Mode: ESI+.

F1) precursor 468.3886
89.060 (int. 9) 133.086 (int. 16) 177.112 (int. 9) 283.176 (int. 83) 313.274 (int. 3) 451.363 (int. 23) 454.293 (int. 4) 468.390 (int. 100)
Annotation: Likely formula C24H50O7 ([M+NH4]+, ion C24H54NO7+). Class: Organooxygen compounds. Eluted at 105 s.
Peaks: 283.176 C12H27O7+ | 451.363 C24H51O7+ | 468.390 C24H54NO7+ (precursor)
Possible structures for C24H50O7 [M+NH4]+ (probability): Hexaethylene glycol monododecyl ether, CCCCCCCCCCCCOCCOCCOCCOCCOCCOCCO: 0.45 | CCCCCCCCCCC(C)OCCOCCOCCOCCOCCOCCO (in silico): 0.04 | CCCCCCCC(CCCC)OCCOCCOCCOCCOCCOCCO: 0.03 | something else: 0.48

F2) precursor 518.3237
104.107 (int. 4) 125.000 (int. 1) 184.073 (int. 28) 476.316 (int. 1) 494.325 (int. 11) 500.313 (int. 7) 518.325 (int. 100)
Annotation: Fragments are those of a lysophosphatidylcholine. Mass fits LPC 18:3, C26H48NO7P, as [M+H]+. The chain is known only by its carbons and double bonds. Eluted at 66 s.
Peaks: 104.107 C5H14NO+ | 125.000 C2H6O4P+ | 184.073 C5H15NO4P+ | 500.313 C26H47NO6P+ | 518.325 C26H49NO7P+ (precursor)

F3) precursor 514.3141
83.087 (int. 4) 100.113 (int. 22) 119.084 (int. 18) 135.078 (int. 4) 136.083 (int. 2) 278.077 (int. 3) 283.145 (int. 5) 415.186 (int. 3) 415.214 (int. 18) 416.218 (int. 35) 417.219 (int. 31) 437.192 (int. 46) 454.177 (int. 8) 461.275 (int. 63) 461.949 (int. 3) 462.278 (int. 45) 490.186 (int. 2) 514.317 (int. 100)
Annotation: No annotation. Eluted at 38 s.

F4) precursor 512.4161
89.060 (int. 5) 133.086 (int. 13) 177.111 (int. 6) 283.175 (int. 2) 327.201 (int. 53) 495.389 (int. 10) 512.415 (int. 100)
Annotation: Likely formula C26H54O8 ([M+NH4]+, ion C26H58NO8+). Class: Organooxygen compounds. Eluted at 101 s.
Peaks: 89.060 C4H9O2+ | 133.086 C6H13O3+ | 177.111 C8H17O4+ | 327.201 C14H31O8+ | 495.389 C26H55O8+ | 512.415 C26H58NO8+ (precursor)
Possible structures for C26H54O8 [M+NH4]+ (probability): Dodecylheptaglycol, CCCCCCCCCCCCOCCOCCOCCOCCOCCOCCOCCO: 0.18 | CCCCCCCCCCC(C)OCCOCCOCCOCCOCCOCCOCCO (in silico): 0.07 | CCCCCCCC(CCCC)OCCOCCOCCOCCOCCOCCOCCO: 0.06 | something else: 0.69

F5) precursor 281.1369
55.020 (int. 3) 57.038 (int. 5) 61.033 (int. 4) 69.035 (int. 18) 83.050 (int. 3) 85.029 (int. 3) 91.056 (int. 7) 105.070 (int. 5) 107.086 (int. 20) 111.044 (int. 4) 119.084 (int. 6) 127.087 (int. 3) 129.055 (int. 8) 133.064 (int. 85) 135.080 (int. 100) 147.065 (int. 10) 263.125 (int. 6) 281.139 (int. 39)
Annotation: Ion formula C15H21O5+; adduct and structure open. Eluted at 45 s.
Peaks: 69.035 C4H5O+ | 91.056 C7H7+ | 105.070 C8H9+ | 107.086 C8H11+ | 129.055 C6H9O3+ | 133.064 C9H9O+ | 135.080 C9H11O+ | 147.065 C6H11O4+ | 281.139 C15H21O5+ (precursor)

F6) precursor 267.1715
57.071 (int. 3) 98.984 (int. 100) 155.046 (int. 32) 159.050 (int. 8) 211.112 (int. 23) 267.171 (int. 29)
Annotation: Putatively Tributyl phosphate (C12H27O4P, [M+H]+): CCCCOP(=O)(OCCCC)OCCCC The isomer Triisobutyl phosphate (CC(C)COP(=O)(OCC(C)C)OCC(C)C) fits about as well. Eluted at 71 s.
Peaks: 57.071 C4H9+ | 98.984 H4O4P+ | 155.046 C4H12O4P+ | 267.171 C12H28O4P+ (precursor)

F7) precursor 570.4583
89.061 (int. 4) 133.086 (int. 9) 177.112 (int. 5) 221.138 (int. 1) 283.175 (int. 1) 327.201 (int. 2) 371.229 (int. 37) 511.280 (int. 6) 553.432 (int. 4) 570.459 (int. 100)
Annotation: Likely formula C29H60O9 ([M+NH4]+, ion C29H64NO9+). Eluted at 114 s.
Peaks: 89.061 C4H9O2+ | 133.086 C6H13O3+ | 177.112 C8H17O4+ | 327.201 C14H31O8+ | 371.229 C16H35O9+ | 553.432 C29H61O9+ | 570.459 C29H64NO9+ (precursor)
Possible structures for C29H60O9 [M+NH4]+ (probability): CCCCCCCCCCCC(C)OCCOCCOCCOCCOCCOCCOCCOCCO: 0.23 | CCCCCCCCCCCCCOCCOCCOCCOCCOCCOCCOCCOCCO: 0.06 | CCCCCCC(CCCCCC)OCCOCCOCCOCCOCCOCCOCCOCCO (in silico): 0.03 | something else: 0.68

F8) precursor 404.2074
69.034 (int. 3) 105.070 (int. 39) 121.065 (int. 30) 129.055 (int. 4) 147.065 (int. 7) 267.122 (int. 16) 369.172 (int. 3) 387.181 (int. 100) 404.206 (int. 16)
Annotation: Likely formula C22H26O6 ([M+NH4]+, ion C22H30NO6+). Eluted at 30 s.
Peaks: 105.070 C8H9+ | 121.065 C8H9O+ | 129.055 C6H9O3+ | 147.065 C6H11O4+ | 267.122 C14H19O5+ | 387.181 C22H27O6+ | 404.206 C22H30NO6+ (precursor)
Possible structures for C22H26O6 [M+NH4]+ (probability): Cc1ccc(C2OC3COC(c4ccc(C)cc4)OC3C(C(O)CO)O2)cc1: 0.47 | Cc1cccc(C2OC3COC(c4cccc(C)c4)OC3C(C(O)CO)O2)c1: 0.06 | Cc1ccccc1C1OC2COC(c3ccccc3C)OC2C(C(O)CO)O1: 0.05 | Cc1ccc(C2OCC(C3OC(c4ccc(C)cc4)OC3C(O)CO)O2)cc1: 0.04 | something else: 0.38

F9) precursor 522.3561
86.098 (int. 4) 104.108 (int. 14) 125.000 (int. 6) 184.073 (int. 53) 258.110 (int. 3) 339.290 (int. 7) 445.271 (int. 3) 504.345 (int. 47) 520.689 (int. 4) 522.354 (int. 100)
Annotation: LPC 18:1, C26H52NO7P, [M+H]+; lysophosphatidylcholine by its class-specific fragments. Eluted at 109 s.
Peaks: 86.098 C5H12N+ | 104.108 C5H14NO+ | 125.000 C2H6O4P+ | 184.073 C5H15NO4P+ | 258.110 C8H21NO6P+ | 339.290 C21H39O3+ | 445.271 C23H42O6P+ | 504.345 C26H51NO6P+ | 522.354 C26H53NO7P+ (precursor)

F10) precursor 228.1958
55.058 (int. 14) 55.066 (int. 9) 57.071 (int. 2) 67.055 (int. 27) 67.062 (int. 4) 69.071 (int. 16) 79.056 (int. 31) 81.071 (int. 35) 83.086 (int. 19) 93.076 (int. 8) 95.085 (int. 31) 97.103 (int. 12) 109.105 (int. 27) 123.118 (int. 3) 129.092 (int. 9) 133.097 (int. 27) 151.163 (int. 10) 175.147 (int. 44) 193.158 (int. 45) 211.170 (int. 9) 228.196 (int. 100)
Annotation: Level 4: C13H26NO2+. Eluted at 32 s.
Peaks: 67.055 C5H7+ | 69.071 C5H9+ | 81.071 C6H9+ | 83.086 C6H11+ | 95.085 C7H11+ | 123.118 C9H15+ | 129.092 C7H13O2+ | 175.147 C13H19+ | 193.158 C13H21O+ | 211.170 C13H23O2+ | 228.196 C13H26NO2+ (precursor)

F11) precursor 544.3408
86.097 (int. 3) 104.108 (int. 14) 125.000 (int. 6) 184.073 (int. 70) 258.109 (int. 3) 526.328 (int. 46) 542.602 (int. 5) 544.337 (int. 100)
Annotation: LPC 20:4, C28H50NO7P, [M+H]+; lysophosphatidylcholine by its class-specific fragments. Double-bond position and branching are not determined. Eluted at 80 s.
Peaks: 86.097 C5H12N+ | 104.108 C5H14NO+ | 125.000 C2H6O4P+ | 184.073 C5H15NO4P+ | 526.328 C28H49NO6P+ | 544.337 C28H51NO7P+ (precursor)

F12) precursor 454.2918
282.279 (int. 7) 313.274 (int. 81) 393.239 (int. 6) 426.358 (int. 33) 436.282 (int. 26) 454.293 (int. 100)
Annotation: [M+H]+ of LPE 16:0, C21H44NO7P (rule-based lipid annotation). The spectrum gives chain length, not branching or attachment site. Eluted at 104 s.
Peaks: 282.279 C18H36NO+ | 313.274 C19H37O3+ | 393.239 C19H38O6P+ | 436.282 C21H43NO6P+ | 454.293 C21H45NO7P+ (precursor)

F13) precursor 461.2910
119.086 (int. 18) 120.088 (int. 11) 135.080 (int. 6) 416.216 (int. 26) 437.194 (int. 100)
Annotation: Unassigned. Eluted at 38 s.

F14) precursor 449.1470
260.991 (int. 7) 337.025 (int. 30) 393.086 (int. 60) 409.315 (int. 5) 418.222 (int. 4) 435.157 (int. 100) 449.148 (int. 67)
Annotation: Unassigned. Eluted at 56 s.

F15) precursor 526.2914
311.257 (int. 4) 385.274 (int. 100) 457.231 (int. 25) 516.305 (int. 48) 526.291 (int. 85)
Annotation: Ion formula C27H45NO7P+; adduct and structure open. Eluted at 72 s.
Peaks: 311.257 C19H35O3+ | 385.274 C25H37O3+ | 457.231 C23H38O7P+ | 526.291 C27H45NO7P+ (precursor)

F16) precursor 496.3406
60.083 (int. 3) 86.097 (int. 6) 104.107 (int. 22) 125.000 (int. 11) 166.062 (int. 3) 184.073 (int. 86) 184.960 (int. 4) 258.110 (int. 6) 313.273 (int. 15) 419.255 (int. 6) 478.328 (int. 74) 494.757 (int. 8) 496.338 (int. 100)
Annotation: Lipid: LPC 16:0 (C24H50NO7P, [M+H]+). Eluted at 96 s.
Peaks: 86.097 C5H12N+ | 104.107 C5H14NO+ | 125.000 C2H6O4P+ | 184.073 C5H15NO4P+ | 258.110 C8H21NO6P+ | 313.273 C19H37O3+ | 419.255 C21H40O6P+ | 478.328 C24H49NO6P+ | 496.338 C24H51NO7P+ (precursor)

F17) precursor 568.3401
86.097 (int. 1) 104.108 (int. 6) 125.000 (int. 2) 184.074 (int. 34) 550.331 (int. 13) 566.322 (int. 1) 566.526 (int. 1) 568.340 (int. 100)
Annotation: Fragments are those of a lysophosphatidylcholine. Mass fits LPC 22:6, C30H50NO7P, as [M+H]+. The chain is known only by its carbons and double bonds. Eluted at 77 s.
Peaks: 104.108 C5H14NO+ | 125.000 C2H6O4P+ | 184.074 C5H15NO4P+ | 550.331 C30H49NO6P+ | 568.340 C30H51NO7P+ (precursor)

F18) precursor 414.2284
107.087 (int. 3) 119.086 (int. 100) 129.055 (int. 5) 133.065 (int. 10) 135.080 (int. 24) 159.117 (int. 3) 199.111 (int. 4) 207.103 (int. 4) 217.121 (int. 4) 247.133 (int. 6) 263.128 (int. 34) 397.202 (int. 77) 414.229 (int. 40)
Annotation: Ion formula C24H32NO5+; adduct and structure open. Eluted at 58 s.
Peaks: 119.086 C9H11+ | 129.055 C6H9O3+ | 133.065 C9H9O+ | 135.080 C9H11O+ | 247.133 C15H19O3+ | 263.128 C15H19O4+ | 397.202 C24H29O5+ | 414.229 C24H32NO5+ (precursor)

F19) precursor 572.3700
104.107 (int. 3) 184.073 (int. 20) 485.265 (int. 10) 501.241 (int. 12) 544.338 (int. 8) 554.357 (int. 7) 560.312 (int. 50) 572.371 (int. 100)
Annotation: [M+H]+ of LPC 22:4, C30H54NO7P (rule-based lipid annotation). Eluted at 109 s.
Peaks: 104.107 C5H14NO+ | 184.073 C5H15NO4P+ | 485.265 C25H42O7P+ | 544.338 C28H51NO7P+ | 554.357 C30H53NO6P+ | 572.371 C30H55NO7P+ (precursor)

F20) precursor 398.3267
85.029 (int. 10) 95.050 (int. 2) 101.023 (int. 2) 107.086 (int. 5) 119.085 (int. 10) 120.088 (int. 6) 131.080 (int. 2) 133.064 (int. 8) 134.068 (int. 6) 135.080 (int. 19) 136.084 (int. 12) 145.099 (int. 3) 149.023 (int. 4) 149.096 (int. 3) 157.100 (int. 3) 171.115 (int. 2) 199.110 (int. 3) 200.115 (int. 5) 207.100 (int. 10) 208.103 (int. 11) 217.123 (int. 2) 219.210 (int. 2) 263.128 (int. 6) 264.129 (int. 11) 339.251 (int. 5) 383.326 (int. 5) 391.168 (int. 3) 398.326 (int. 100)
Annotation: Lipid: CAR 16:1 (C23H43NO4, [M+H]+). Eluted at 68 s.
Peaks: 85.029 C4H5O2+ | 95.050 C6H7O+ | 101.023 C4H5O3+ | 107.086 C8H11+ | 119.085 C9H11+ | 133.064 C9H9O+ | 135.080 C9H11O+ | 149.096 C10H13O+ | 157.100 C12H13+ | 207.100 C12H15O3+ | 217.123 C14H17O2+ | 219.210 C16H27+ | 339.251 C20H35O4+ | 398.326 C23H44NO4+ (precursor)

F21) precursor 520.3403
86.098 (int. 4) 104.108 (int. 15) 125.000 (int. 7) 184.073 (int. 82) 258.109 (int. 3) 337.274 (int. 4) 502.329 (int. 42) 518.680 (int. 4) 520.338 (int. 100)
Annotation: Lipid: LPC 18:2 (C26H50NO7P, [M+H]+). Eluted at 79 s.
Peaks: 86.098 C5H12N+ | 104.108 C5H14NO+ | 125.000 C2H6O4P+ | 184.073 C5H15NO4P+ | 337.274 C21H37O3+ | 502.329 C26H49NO6P+ | 520.338 C26H51NO7P+ (precursor)

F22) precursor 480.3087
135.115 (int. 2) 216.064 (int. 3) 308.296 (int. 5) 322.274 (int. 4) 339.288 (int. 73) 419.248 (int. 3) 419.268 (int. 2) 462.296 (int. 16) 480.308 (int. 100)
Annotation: [M+H]+ of LPE 18:1, C23H46NO7P (rule-based lipid annotation). Double-bond position and branching are not determined. Eluted at 108 s.
Peaks: 308.296 C20H38NO+ | 322.274 C20H36NO2+ | 339.288 C21H39O3+ | 462.296 C23H45NO6P+ | 480.308 C23H47NO7P+ (precursor)

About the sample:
Sample origin: Mus musculus
Study design: Mouse dams were fed control, Mediterranean or Western high-fat diets, with or without bisphenol A, before and during pregnancy and lactation. Offspring were weaned onto control diet and their plasma was profiled by untargeted LC-MS at 10 months. The study asks whether prenatal diet affects metabolic programming.
Time: 10 months
Material: plasma
Treatment: maternal control diet plus BPA
Project: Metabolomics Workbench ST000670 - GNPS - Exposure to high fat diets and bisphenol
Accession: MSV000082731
